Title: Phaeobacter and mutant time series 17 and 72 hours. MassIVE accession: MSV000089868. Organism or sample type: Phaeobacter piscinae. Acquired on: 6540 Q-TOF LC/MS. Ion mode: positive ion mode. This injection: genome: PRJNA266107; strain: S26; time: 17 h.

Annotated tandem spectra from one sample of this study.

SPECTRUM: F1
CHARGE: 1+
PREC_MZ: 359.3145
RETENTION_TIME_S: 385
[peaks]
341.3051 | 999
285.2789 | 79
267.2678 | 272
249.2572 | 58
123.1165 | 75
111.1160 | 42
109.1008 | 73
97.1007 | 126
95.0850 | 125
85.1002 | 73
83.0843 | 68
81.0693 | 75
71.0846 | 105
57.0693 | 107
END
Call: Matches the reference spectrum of MG 18:0: C21H42O4, ion [M+H]+. Belongs to monoacylglycerol.
Peak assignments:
- 341.3051 = C21H41O3+
- 285.2789 = C18H37O2+
- 267.2678 = C18H35O+
- 249.2572 = C18H33+
- 123.1165 = C9H15+
- 111.1160 = C8H15+
- 109.1008 = C8H13+
- 97.1007 = C7H13+
- 95.0850 = C7H11+
- 85.1002 = C6H13+
- 83.0843 = C6H11+
- 81.0693 = C6H9+
- 71.0846 = C5H11+
- 57.0693 = C4H9+

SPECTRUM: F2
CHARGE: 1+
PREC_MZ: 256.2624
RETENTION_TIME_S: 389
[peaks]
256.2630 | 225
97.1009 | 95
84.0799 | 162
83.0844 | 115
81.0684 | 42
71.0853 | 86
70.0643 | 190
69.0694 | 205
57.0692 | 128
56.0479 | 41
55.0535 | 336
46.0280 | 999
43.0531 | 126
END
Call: Ion C16H34NO+, likely [M+H]+ of C16H33NO; structure open.
Peak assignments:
- 256.2630 = C16H34NO+ precursor
- 97.1009 = C7H13+
- 84.0799 = C5H10N+
- 83.0844 = C6H11+
- 71.0853 = C5H11+
- 70.0643 = C4H8N+
- 69.0694 = C5H9+
- 57.0692 = C4H9+
- 55.0535 = C4H7+
- 46.0280 = CH4NO+
- 43.0531 = C3H7+
Possible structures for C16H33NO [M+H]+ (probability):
- N-hexadecylidenehydroxylamine, CCCCCCCCCCCCCCCC=NO (0.06)
- N-pentadecylmethanimine oxide, C=[N+]([O-])CCCCCCCCCCCCCCC (0.05)
- not listed (0.89)

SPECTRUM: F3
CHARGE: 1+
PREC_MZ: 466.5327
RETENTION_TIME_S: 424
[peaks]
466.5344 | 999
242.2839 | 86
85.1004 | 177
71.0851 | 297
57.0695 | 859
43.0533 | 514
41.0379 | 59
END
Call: Ion formula C32H68N+; adduct and structure open. Likely class: Organonitrogen compounds.
Peak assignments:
- 466.5344 = C32H68N+ precursor
- 242.2839 = C16H36N+
- 85.1004 = C6H13+
- 71.0851 = C5H11+
- 57.0695 = C4H9+
- 43.0533 = C3H7+
- 41.0379 = C3H5+

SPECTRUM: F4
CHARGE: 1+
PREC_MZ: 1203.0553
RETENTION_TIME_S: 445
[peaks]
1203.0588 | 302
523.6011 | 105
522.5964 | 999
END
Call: Unassigned.

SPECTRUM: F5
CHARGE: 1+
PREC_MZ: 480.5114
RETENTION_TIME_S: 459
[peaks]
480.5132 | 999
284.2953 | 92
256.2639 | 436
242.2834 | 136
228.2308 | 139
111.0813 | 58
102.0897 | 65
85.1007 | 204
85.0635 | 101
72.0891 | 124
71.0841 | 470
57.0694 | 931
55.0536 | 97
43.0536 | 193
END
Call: Ion C32H66NO+, likely [M+H]+ of C32H65NO; structure open. Likely class: Fatty Acyls.
Peak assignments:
- 480.5132 = C32H66NO+ precursor
- 284.2953 = C18H38NO+
- 256.2639 = C16H34NO+
- 242.2834 = C16H36N+
- 228.2308 = C14H30NO+
- 111.0813 = C7H11O+
- 85.1007 = C6H13+
- 57.0694 = C4H9+
- 55.0536 = C4H7+
- 43.0536 = C3H7+
Possible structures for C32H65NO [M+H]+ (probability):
- N-hexadecylhexadecanamide, CCCCCCCCCCCCCCCCNC(=O)CCCCCCCCCCCCCCC (0.30)
- N-octadecyltetradecanamide, CCCCCCCCCCCCCCCCCCNC(=O)CCCCCCCCCCCCC (0.18)
- not listed (0.52)

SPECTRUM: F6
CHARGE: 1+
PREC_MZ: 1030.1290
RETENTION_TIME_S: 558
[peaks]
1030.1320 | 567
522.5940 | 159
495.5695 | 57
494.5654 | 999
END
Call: Unknown.

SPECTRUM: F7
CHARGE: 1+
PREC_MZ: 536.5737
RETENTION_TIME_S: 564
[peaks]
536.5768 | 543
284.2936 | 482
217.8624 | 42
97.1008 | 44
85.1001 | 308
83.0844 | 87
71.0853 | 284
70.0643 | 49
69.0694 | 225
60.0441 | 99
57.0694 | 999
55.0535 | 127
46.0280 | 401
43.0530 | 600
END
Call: Ion formula C36H74NO+; adduct and structure open.
Peak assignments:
- 536.5768 = C36H74NO+ precursor
- 284.2936 = C18H38NO+
- 97.1008 = C7H13+
- 85.1001 = C6H13+
- 83.0844 = C6H11+
- 71.0853 = C5H11+
- 70.0643 = C4H8N+
- 69.0694 = C5H9+
- 60.0441 = C2H6NO+
- 57.0694 = C4H9+
- 55.0535 = C4H7+
- 46.0280 = CH4NO+
- 43.0530 = C3H7+
